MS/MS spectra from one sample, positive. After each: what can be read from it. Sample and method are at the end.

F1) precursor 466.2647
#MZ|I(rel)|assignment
269.1742|999|C15H25O4+
251.1637|242|C15H23O3+
233.1533|189|C15H21O2+
85.0282|128|C4H5O2+
107.0855|89|C8H11+
133.1011|83|C10H13+
95.0853|79|C7H11+
179.1061|77|C11H15O2+
81.0698|71|C6H9+
135.0805|68|C9H11O+
69.0335|66|C4H5O+
93.0698|65|C7H9+
193.1217|60|C12H17O2+
175.1110|59|C12H15O+
215.1427|58|C15H19O+
173.1326|58|C13H17+
70.0652|57|
191.1429|53|C13H19O+
105.0701|52|C8H9+
119.0851|51|C9H11+
151.1115|49|C10H15O+
109.1010|47|C8H13+
Interpretation: Ion formula C21H40NO10+; adduct and structure open. Likely class: Prenol lipids. Estimated probability 0.91. Retention 216 s.

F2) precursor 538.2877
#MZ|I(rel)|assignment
70.0651|999|C4H8N+
538.2863|400|C25H40N5O8+ precursor
98.0599|262|C5H8NO+
126.0548|162|C6H8NO2+
86.0963|156|C5H12N+
183.1497|136|C10H19N2O+
441.2348|122|C20H33N4O7+
344.1810|79|C15H26N3O6+
211.1436|78|C11H19N2O2+
129.1023|52|C6H13N2O+
120.0808|36|
195.1128|34|
247.1287|26|
456.3427|24|
134.0219|24|
301.0167|23|
Interpretation: Likely formula C25H39N5O8 ([M+H]+, ion C25H40N5O8+). Likely class: Polypeptides. Estimated probability 0.92. Retention 221 s.
Chance of each structure for C25H39N5O8 [M+H]+: CC(C)CC(NC(=O)C1CCCN1C(=O)C1CCCN1C(=O)C1CCCN1)C(=O)NC(CC(=O)O)C(=O)O (in silico), p=0.09; CCC(C)C(NC(=O)C1CCCN1C(=O)C1CCCN1C(=O)C1CCCN1)C(=O)NC(CC(=O)O)C(=O)O (in silico), p=0.03; something else, p=0.88

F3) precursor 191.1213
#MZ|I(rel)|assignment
61.0108|999|C2H5S+
174.0945|483|C8H16NOS+
78.0371|370|C2H8NS+
71.0855|238|C5H11+
104.0164|172|C3H6NOS+
191.1215|116|C8H19N2OS+ precursor
59.0494|39|
Interpretation: Likely formula C8H18N2OS ([M+H]+, ion C8H19N2OS+). Estimated probability 0.79. Retention 238 s.

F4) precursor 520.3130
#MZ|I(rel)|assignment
70.0651|999|C4H8N+
520.3138|474|C26H42N5O6+ precursor
98.0600|341|C5H8NO+
86.0963|279|C5H12N+
183.1490|225|C10H19N2O+
126.0548|212|C6H8NO2+
423.2587|176|C21H35N4O5+
211.1438|125|C11H19N2O2+
405.2483|98|C21H33N4O4+
195.1125|88|C10H15N2O2+
116.0705|77|C5H10NO2+
326.2066|50|C16H28N3O4+
308.1982|44|
72.0806|36|
167.1180|30|
377.2580|29|
84.0811|29|
507.7627|25|
340.3450|25|
434.4504|24|
153.9980|23|
147.1285|20|
Interpretation: Likely formula C26H41N5O6 ([M+H]+, ion C26H42N5O6+). Likely class: Polypeptides. Estimated probability 0.99. Retention 243 s.
Chance of each structure for C26H41N5O6 [M+H]+: CC(C)CC(NC(=O)C1CCCN1C(=O)C1CCCN1C(=O)C1CCCN1)C(=O)N1CCCC1C(=O)O (in silico), p=0.11; something else, p=0.89

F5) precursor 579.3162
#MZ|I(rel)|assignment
86.0964|999|C5H12N+
72.0807|396|C4H10N+
356.1618|374|
455.2306|351|C21H35N4O5S+
104.0526|302|C4H10NS+
146.0633|247|C6H12NOS+
159.1127|178|C7H15N2O2+
183.1128|157|C9H15N2O2+
174.0581|145|C7H12NO2S+
287.1418|122|
374.1747|115|C16H28N3O5S+
56.0499|93|C3H6N+
98.0600|89|C5H8NO+
187.1072|77|C8H15N2O3+
276.1545|77|C11H22N3O5+
61.0109|71|C2H5S+
73.9006|57|
Interpretation: Ion formula C24H47N6O8S+; adduct and structure open. This ion alone may not settle the call. Estimated probability 0.92. Retention 285 s.

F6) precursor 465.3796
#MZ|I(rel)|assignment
465.3792|999|C26H49N4O3+ precursor
70.0651|247|C4H8N+
116.0705|125|C5H10NO2+
71.0602|82|C3H7N2+
203.1500|70|C8H19N4O2+
81.0697|62|C6H9+
88.0866|56|C3H10N3+
91.0684|44|
158.1284|42|C7H16N3O+
158.0930|36|C6H12N3O2+
435.4300|35|
416.6940|34|
162.9408|34|
115.0867|33|C5H11N2O+
71.0491|30|C4H7O+
55.0545|30|C4H7+
64.9075|26|
Interpretation: Likely formula C26H48N4O3 ([M+H]+, ion C26H49N4O3+). Likely class: Carboxylic acids and derivatives. Estimated probability 0.93. Retention 409 s.

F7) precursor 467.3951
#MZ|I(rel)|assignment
467.3950|999|C26H51N4O3+ precursor
70.0651|282|C4H8N+
116.0706|103|C5H10NO2+
158.0926|74|C6H12N3O2+
203.1498|74|C8H19N4O2+
380.3165|68|C23H42NO3+
88.0868|57|C3H10N3+
91.0627|48|
115.0863|44|C5H11N2O+
158.1280|42|C7H16N3O+
71.0601|37|
69.0698|35|C5H9+
55.0543|30|C4H7+
72.0807|29|C4H10N+
71.0489|28|C4H7O+
122.1226|27|
83.0852|23|C6H11+
Interpretation: Level 3: related to the [M+NH4]+ ion of His-C18:0, CCCCCCCCCCCCCCCCCC(=O)NC(Cc1ncc[nH]1)C(=O)O, with +C2H4 (+28.0313 Da). 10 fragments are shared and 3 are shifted. Ion C26H51N4O3+, neutral C26H47N3O3. The scaffold is a hypothesis. Retention 425 s.

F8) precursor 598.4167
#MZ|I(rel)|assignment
84.0443|999|C4H6NO+
200.1030|782|C8H14N3O3+
101.0708|667|C4H9N2O+
89.0707|562|C3H9N2O+
86.0963|450|C5H12N+
339.2631|448|C19H35N2O3+
242.1496|419|C11H20N3O3+
268.2264|358|C16H30NO2+
356.2919|286|
83.0602|242|C4H7N2+
260.1600|240|C11H22N3O4+
197.1276|226|C10H17N2O2+
243.1338|222|C11H19N2O4+
314.1705|183|C14H24N3O5+
132.1018|182|C6H14NO2+
211.2057|130|C14H27O+
129.0658|125|C5H9N2O2+
331.1977|122|C14H27N4O5+
467.3229|99|C24H43N4O5+
95.0853|92|C7H11+
104.1068|90|C5H14NO+
580.4067|88|C30H54N5O6+
Interpretation: Likely formula C30H55N5O7 ([M+H]+, ion C30H56N5O7+). Likely class: Carboxylic acids and derivatives. Estimated probability 0.99. Retention 443 s.

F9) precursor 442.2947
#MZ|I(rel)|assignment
136.0757|999|C8H10NO+
182.0812|731|C9H12NO3+
165.0545|429|C9H9O3+
263.1271|406|
119.0854|293|C9H11+
119.0491|244|C8H7O+
123.0438|232|C7H7O2+
91.0542|154|C7H7+
147.0440|144|C9H7O2+
83.0492|128|
85.0283|118|
69.0335|110|
95.0491|107|C6H7O+
93.0700|86|C7H9+
107.0855|77|C8H11+
81.0699|73|C6H9+
397.2021|63|
79.0540|63|C6H7+
135.0808|60|
55.0543|49|
192.1712|46|
95.0858|43|C7H11+
Interpretation: [M+H]+ of C27H39NO4. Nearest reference: FA 18:3 amide of tyrosine; the fit is partial. Belongs to N-acyl amide. Retention 463 s.

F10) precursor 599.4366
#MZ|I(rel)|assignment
86.0963|999|C5H12N+
219.1335|368|C9H19N2O4+
74.0598|368|C3H8NO+
381.3112|159|C22H41N2O3+
118.0861|99|C5H12NO2+
581.4232|99|
314.2066|81|C15H28N3O4+
464.3454|78|
56.0497|66|C3H6N+
72.0807|66|C4H10N+
215.1381|62|C10H19N2O3+
482.3567|59|C26H48N3O5+
173.1293|56|C8H17N2O2+
512.3960|55|C29H54NO6+
184.0731|53|
187.1436|51|C9H19N2O2+
332.2164|50|C15H30N3O5+
197.2054|47|
58.0652|42|C3H8N+
142.1232|41|C8H16NO+
349.2986|39|
Interpretation: Likely formula C31H58N4O7 ([M+H]+, ion C31H59N4O7+). Estimated probability 0.98. Retention 472 s.

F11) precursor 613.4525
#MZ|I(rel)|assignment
86.0963|999|C5H12N+
74.0600|292|C3H8NO+
233.1499|240|C10H21N2O4+
381.3114|115|C22H41N2O3+
187.1440|92|C9H19N2O2+
132.1021|88|C6H14NO2+
482.3573|68|C26H48N3O5+
595.4436|61|C32H59N4O6+
215.1387|46|C10H19N2O3+
464.3482|46|C26H46N3O4+
328.2225|42|C16H30N3O4+
56.0496|37|
152.1071|36|
454.3629|30|
169.1338|29|
600.9722|29|
154.8801|26|
97.0165|24|
Interpretation: Likely formula C32H60N4O7 ([M+H]+, ion C32H61N4O7+). Estimated probability 0.98. Retention 479 s.

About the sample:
Species: Mus musculus
Mass spectrometer: Q Exactive
Study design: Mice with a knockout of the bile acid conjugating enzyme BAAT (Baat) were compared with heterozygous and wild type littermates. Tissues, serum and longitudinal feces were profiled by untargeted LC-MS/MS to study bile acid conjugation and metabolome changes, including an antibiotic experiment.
Sample metadata: extract: 70% methanol; material: kidney; genotype: wild type
Title: BAAT knockout mouse metabolome
